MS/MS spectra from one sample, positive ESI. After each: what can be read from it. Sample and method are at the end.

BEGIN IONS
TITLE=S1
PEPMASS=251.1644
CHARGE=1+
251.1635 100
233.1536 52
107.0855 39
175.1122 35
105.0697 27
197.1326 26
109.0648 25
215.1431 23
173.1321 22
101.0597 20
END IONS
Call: Ion C15H23O3+, likely [M+H]+ of C15H22O3; structure open. Confidence 0.74. tR 226 s.
Assigned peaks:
m/z 251.1635 precursor
m/z 233.1536 C15H21O2+ (H2O lost)
m/z 215.1431 C15H19O+ (2 H2O lost)
m/z 197.1326 C15H17+ (3 H2O lost)
m/z 175.1122 C12H15O+ (C3H8O2 lost)
m/z 173.1321 C13H17+ (C2H6O3 lost)
m/z 109.0648 C7H9O+
m/z 107.0855 C8H11+
m/z 105.0697 C8H9+
m/z 101.0597 C5H9O2+

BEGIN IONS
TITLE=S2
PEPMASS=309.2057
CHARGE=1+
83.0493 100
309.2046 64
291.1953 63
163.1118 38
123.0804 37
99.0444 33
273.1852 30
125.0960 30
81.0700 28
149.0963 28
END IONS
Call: Ion C18H29O4+, likely [M+H]+ of C18H28O4; structure open. Confidence 0.80. tR 233 s.
Assigned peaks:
m/z 309.2046 precursor
m/z 291.1953 C18H27O3+ (H2O lost)
m/z 273.1852 C18H25O2+ (2 H2O lost)
m/z 163.1118 C11H15O+
m/z 149.0963 C10H13O+
m/z 125.0960 C8H13O+
m/z 123.0804 C8H11O+
m/z 99.0444 C5H7O2+
m/z 83.0493 C5H7O+
m/z 81.0700 C6H9+

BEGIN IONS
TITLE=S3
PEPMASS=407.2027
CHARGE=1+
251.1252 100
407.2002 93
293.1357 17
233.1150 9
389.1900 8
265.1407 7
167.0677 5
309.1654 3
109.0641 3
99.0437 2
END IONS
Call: Unknown. tR 219 s.

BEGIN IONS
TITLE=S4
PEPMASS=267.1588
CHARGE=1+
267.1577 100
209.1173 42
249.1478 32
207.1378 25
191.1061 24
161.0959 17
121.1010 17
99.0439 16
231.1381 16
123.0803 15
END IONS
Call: Composition C15H23O4+; not identified further. Confidence 1.00. tR 223 s.
Assigned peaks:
m/z 267.1577 precursor
m/z 249.1478 C15H21O3+ (H2O lost)
m/z 231.1381 C15H19O2+ (2 H2O lost)
m/z 209.1173 C12H17O3+ (C3H6O lost)
m/z 207.1378 C13H19O2+ (C2H4O2 lost)
m/z 191.1061 C12H15O2+ (C3H8O2 lost)
m/z 161.0959 C11H13O+
m/z 123.0803 C8H11O+
m/z 121.1010 C9H13+
m/z 99.0439 C5H7O2+

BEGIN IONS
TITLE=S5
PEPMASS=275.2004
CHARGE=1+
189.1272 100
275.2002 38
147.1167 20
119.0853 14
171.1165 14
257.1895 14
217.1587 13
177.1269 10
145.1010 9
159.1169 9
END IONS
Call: Composition C18H27O2+; not identified further. Confidence 1.00. tR 223 s.
Assigned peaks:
m/z 275.2002 precursor
m/z 257.1895 C18H25O+ (H2O lost)
m/z 217.1587 C15H21O+ (C3H6O lost)
m/z 189.1272 C13H17O+ (C5H10O lost)
m/z 177.1269 C12H17O+ (C6H10O lost)
m/z 171.1165 C13H15+
m/z 159.1169 C12H15+
m/z 147.1167 C11H15+
m/z 145.1010 C11H13+
m/z 119.0853 C9H11+

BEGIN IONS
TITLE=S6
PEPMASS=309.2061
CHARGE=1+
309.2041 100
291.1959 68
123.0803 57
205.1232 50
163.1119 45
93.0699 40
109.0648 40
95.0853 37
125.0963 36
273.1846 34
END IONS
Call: Composition C18H29O4+; not identified further. Confidence 0.93. tR 218 s.
Assigned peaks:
m/z 309.2041 precursor
m/z 291.1959 C18H27O3+ (H2O lost)
m/z 273.1846 C18H25O2+ (2 H2O lost)
m/z 205.1232 C13H17O2+
m/z 163.1119 C11H15O+
m/z 125.0963 C8H13O+
m/z 123.0803 C8H11O+
m/z 109.0648 C7H9O+
m/z 95.0853 C7H11+
m/z 93.0699 C7H9+

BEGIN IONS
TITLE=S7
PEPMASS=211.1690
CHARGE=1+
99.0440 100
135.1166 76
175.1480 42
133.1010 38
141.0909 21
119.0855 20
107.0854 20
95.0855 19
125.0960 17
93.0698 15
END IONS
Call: Composition C13H23O2+; not identified further. Confidence 1.00. tR 232 s.
Assigned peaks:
m/z 175.1480 C13H19+ (2 H2O lost)
m/z 141.0909 C8H13O2+ (C5H10 lost)
m/z 135.1166 C10H15+ (C3H8O2 lost)
m/z 133.1010 C10H13+ (C3H10O2 lost)
m/z 125.0960 C8H13O+ (C5H10O lost)
m/z 107.0854 C8H11+
m/z 99.0440 C5H7O2+
m/z 95.0855 C7H11+
m/z 93.0698 C7H9+

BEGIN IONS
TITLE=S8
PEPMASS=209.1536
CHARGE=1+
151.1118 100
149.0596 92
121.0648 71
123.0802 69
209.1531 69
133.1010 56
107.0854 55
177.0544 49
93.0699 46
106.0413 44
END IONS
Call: Composition C13H21O2+; not identified further. Confidence 1.00. tR 223 s.
Assigned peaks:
m/z 209.1531 precursor
m/z 151.1118 C10H15O+ (C3H6O lost)
m/z 133.1010 C10H13+ (C3H8O2 lost)
m/z 123.0802 C8H11O+ (C5H10O lost)
m/z 121.0648 C8H9O+ (C5H12O lost)
m/z 107.0854 C8H11+
m/z 106.0413 C7H6O+•
m/z 93.0699 C7H9+

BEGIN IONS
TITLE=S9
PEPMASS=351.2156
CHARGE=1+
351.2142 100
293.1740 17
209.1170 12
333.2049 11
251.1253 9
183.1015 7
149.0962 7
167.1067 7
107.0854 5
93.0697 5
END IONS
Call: Not annotated. tR 234 s.

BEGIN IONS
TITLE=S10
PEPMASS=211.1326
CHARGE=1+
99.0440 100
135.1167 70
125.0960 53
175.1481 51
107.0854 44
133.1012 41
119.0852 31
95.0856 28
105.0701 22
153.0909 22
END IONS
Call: Composition C12H19O3+; not identified further. Confidence 1.00. tR 231 s.
Assigned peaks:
m/z 153.0909 C9H13O2+ (C3H6O lost)
m/z 135.1167 C10H15+ (C2H4O3 lost)
m/z 133.1012 C10H13+ (C2H6O3 lost)
m/z 125.0960 C8H13O+ (C4H6O2 lost)
m/z 119.0852 C9H11+ (C3H8O3 lost)
m/z 107.0854 C8H11+
m/z 105.0701 C8H9+
m/z 99.0440 C5H7O2+
m/z 95.0856 C7H11+

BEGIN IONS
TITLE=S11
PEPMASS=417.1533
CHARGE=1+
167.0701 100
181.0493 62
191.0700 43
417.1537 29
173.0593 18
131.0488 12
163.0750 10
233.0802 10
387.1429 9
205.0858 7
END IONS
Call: Composition C22H25O8+; not identified further. Likely class: Furanoid lignans. Confidence 1.00. tR 236 s.
Assigned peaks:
m/z 417.1537 precursor
m/z 387.1429 C21H23O7+ (CH2O lost)
m/z 233.0802 C13H13O4+
m/z 205.0858 C12H13O3+
m/z 191.0700 C11H11O3+
m/z 181.0493 C9H9O4+
m/z 173.0593 C11H9O2+
m/z 167.0701 C9H11O3+
m/z 163.0750 C10H11O2+
m/z 131.0488 C9H7O+

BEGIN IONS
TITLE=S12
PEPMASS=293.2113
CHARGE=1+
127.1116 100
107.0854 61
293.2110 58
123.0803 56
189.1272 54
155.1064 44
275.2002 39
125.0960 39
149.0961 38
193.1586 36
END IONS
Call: Composition C18H29O3+; not identified further. Confidence 1.00. tR 222 s.
Assigned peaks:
m/z 293.2110 precursor
m/z 275.2002 C18H27O2+ (H2O lost)
m/z 193.1586 C13H21O+
m/z 189.1272 C13H17O+
m/z 155.1064 C9H15O2+
m/z 149.0961 C10H13O+
m/z 127.1116 C8H15O+
m/z 125.0960 C8H13O+
m/z 123.0803 C8H11O+
m/z 107.0854 C8H11+

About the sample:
Source given for the study: Homo sapiens
Mass spectrometer: Q Exactive
Run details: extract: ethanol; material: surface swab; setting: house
Title: Homechem LCMS data
